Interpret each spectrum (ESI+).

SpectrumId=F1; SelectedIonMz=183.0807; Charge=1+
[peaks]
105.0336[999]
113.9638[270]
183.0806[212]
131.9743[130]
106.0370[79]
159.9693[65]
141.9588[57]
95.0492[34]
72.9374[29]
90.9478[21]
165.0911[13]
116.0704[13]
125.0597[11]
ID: C13H10O, seen as [M+H]+; assigned to Benzophenone, O=C(c1ccccc1)c1ccccc1. RT = 3.7 min.
Peak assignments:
  105.0336: C7H5O+ benzoyl
  183.0806: C13H11O+ (precursor)
Possible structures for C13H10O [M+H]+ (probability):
  Benzophenone, O=C(c1ccccc1)c1ccccc1 94%
  not listed 6%

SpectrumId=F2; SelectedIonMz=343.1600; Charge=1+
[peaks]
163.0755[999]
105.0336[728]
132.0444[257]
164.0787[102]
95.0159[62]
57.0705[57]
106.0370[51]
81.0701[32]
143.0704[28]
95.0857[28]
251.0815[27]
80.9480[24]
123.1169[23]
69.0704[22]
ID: Unassigned. RT = 3.5 min

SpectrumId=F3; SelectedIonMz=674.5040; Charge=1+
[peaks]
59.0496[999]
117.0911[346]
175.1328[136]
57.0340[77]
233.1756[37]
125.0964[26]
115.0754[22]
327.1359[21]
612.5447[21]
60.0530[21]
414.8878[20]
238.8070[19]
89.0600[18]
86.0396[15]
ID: C33H68O12, seen as [M+NH4]+; assigned to PPG (11), CC(O)COC(C)COC(C)COC(C)COC(C)COC(C)COC(C)COC(C)COC(C)COC(C)COC(C)CO. Class: Organooxygen compounds. RT = 3.7 min.
Peak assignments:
  57.0340: C3H5O+
  59.0496: C3H7O+
  117.0911: C6H13O2+
  175.1328: C9H19O3+
Possible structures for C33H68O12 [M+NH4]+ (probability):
  PPG (11), CC(O)COC(C)COC(C)COC(C)COC(C)COC(C)COC(C)COC(C)COC(C)COC(C)COC(C)CO 94%
  not listed 6%

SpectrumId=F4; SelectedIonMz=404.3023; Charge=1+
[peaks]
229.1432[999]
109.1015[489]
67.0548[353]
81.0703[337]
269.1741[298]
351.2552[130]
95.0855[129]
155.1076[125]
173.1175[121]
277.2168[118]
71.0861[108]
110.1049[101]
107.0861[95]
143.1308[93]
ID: C21H42NO6+; most likely C21H38O6 as [M+NH4]+. No structure assigned. RT = 3.4 min.
Peak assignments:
  67.0548: C5H7+
  71.0861: C5H11+
  81.0703: C6H9+
  95.0855: C7H11+
  107.0861: C8H11+
  109.1015: C8H13+
  155.1076: C9H15O2+
  173.1175: C9H17O3+
  229.1432: C12H21O4+
  277.2168: C18H29O2+
  351.2552: C21H35O4+ (2 H2O + NH3 lost)

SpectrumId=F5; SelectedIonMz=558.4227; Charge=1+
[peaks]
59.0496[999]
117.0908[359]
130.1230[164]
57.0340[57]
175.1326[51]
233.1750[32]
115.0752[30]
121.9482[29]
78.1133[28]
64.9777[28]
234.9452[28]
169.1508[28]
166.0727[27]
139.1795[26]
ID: C27H56O10, seen as [M+NH4]+; assigned to PPG (9), CC(O)COC(C)COC(C)COC(C)COC(C)COC(C)COC(C)COC(C)COC(C)CO. RT = 3.3 min.
Peak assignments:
  57.0340: C3H5O+
  59.0496: C3H7O+
  117.0908: C6H13O2+
  175.1326: C9H19O3+
Possible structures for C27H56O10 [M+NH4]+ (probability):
  PPG (9), CC(O)COC(C)COC(C)COC(C)COC(C)COC(C)COC(C)COC(C)COC(C)CO 95%
  not listed 5%

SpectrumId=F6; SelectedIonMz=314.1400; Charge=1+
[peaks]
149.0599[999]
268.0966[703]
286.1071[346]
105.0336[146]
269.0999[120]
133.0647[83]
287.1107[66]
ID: The ion is C18H20NO4+. Class: Coumarins and derivatives. RT = 3.5 min.
Peak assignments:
  105.0336: C7H5O+
  133.0647: C9H9O+
  149.0599: C9H9O2+
  268.0966: C16H14NO3+ (C2H6O lost)
  286.1071: C16H16NO4+ (C2H4 lost)

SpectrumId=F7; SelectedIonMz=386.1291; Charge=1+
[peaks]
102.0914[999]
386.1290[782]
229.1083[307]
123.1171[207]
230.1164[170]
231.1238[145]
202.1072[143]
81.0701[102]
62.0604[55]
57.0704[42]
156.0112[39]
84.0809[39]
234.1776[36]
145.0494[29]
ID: C18H20N5O3S+; most likely C18H19N5O3S as [M+H]+. No structure assigned. RT = 3.4 min.
Peak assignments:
  57.0704: C4H9+
  62.0604: C2H8NO+
  81.0701: C6H9+
  102.0914: C5H12NO+
  123.1171: C9H15+
  229.1083: C12H13N4O+
  231.1238: C12H15N4O+
  386.1290: C18H20N5O3S+ (precursor)
Possible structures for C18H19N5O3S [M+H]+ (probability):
  Nc1ccc(S(=O)(=O)Nc2nc3ccccc3nc2N2CCOCC2)cc1 41%
  not listed 59%

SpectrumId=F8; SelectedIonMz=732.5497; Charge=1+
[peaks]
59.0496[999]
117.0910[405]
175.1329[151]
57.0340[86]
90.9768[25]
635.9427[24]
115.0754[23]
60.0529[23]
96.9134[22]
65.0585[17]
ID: C36H74O13, seen as [M+NH4]+; assigned to PPG (12), CC(O)COC(C)COC(C)COC(C)COC(C)COC(C)COC(C)COC(C)COC(C)COC(C)COC(C)COC(C)CO. RT = 3.9 min.
Peak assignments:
  57.0340: C3H5O+
  59.0496: C3H7O+
  117.0910: C6H13O2+
  175.1329: C9H19O3+
Possible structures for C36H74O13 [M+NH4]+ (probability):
  PPG (12), CC(O)COC(C)COC(C)COC(C)COC(C)COC(C)COC(C)COC(C)COC(C)COC(C)COC(C)COC(C)CO 95%
  not listed 5%

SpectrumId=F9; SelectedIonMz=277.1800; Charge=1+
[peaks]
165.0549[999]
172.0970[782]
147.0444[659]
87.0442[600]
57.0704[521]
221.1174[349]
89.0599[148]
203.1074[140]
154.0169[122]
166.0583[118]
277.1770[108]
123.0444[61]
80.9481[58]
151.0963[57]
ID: C17H25O3+; most likely C17H24O3 as [M+H]+. No structure assigned. RT = 3.9 min.
Peak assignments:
  57.0704: C4H9+
  87.0442: C4H7O2+
  123.0444: C7H7O2+
  147.0444: C9H7O2+
  165.0549: C9H9O3+
  203.1074: C13H15O2+ (C4H10O lost)
  221.1174: C13H17O3+ (C4H8 lost)
  277.1770: C17H25O3+ (precursor)
Possible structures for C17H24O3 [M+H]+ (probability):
  3,5-Di-tert-butyl-4-hydroxycinnamic acid, (E)-, CC(C)(C)c1cc(C=CC(=O)O)cc(C(C)(C)C)c1O 43%
  not listed 57%

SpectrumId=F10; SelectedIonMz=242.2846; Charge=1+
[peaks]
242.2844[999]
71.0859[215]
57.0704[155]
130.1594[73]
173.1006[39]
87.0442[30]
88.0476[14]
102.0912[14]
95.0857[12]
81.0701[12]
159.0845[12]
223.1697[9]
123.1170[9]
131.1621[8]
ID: The ion is C16H36N+. Class: Organonitrogen compounds. RT = 3.5 min.
Peak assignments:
  57.0704: C4H9+
  71.0859: C5H11+
  130.1594: C8H20N+
  242.2844: C16H36N+ (precursor)

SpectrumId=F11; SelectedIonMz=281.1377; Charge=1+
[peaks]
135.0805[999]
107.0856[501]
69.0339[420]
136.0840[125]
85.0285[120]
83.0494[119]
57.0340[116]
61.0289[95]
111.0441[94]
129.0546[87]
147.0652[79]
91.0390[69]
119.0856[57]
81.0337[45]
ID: The ion is C15H21O5+. RT = 3.6 min.
Peak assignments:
  57.0340: C3H5O+
  61.0289: C2H5O2+
  69.0339: C4H5O+
  81.0337: C5H5O+
  83.0494: C5H7O+
  85.0285: C4H5O2+
  91.0390: C3H7O3+
  107.0856: C8H11+
  111.0441: C6H7O2+
  119.0856: C9H11+
  129.0546: C6H9O3+
  135.0805: C9H11O+
  147.0652: C6H11O4+
Possible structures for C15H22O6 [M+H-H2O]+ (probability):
  Cc1ccc(C2OC(CO)C(O)C(C(O)CO)O2)cc1C 27%
  Cc1ccc(C2OCC(O)C(C(O)C(O)CO)O2)cc1C 9%
  Cc1ccc(C2OCC(O)C(C(O)C(O)CO)O2)c(C)c1 7%
  not listed 57%

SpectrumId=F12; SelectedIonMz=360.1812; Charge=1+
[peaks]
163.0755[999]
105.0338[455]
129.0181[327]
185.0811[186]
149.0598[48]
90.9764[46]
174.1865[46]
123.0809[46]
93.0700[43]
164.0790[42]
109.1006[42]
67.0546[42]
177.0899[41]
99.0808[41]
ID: C20H26NO5+; most likely C20H22O5 as [M+NH4]+. No structure assigned. RT = 3.3 min.
Peak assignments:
  67.0546: C5H7+
  93.0700: C7H9+
  99.0808: C6H11O+
  105.0338: C7H5O+
  109.1006: C8H13+
  123.0809: C8H11O+
  129.0181: C5H5O4+
  149.0598: C9H9O2+
  163.0755: C10H11O2+
  185.0811: C9H13O4+
Possible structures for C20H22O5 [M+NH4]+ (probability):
  Di(propylene glycol) dibenzoate, CC(COCC(C)OC(=O)c1ccccc1)OC(=O)c1ccccc1 30%
  2-(2-benzoyloxypropoxy)propyl benzoate, CC(COC(=O)c1ccccc1)OCC(C)OC(=O)c1ccccc1 14%
  3-(3-benzoyloxypropoxy)propyl benzoate, O=C(OCCCOCCCOC(=O)c1ccccc1)c1ccccc1 8%
  2-(1-benzoyloxypropan-2-yloxy)propyl benzoate, CC(COC(=O)c1ccccc1)OC(C)COC(=O)c1ccccc1 7%
  not listed 41%

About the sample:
Instrument: Q Exactive
Run type: blank
Method: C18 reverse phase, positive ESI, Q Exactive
Tags: SEED, untargeted metabolomics, fecal
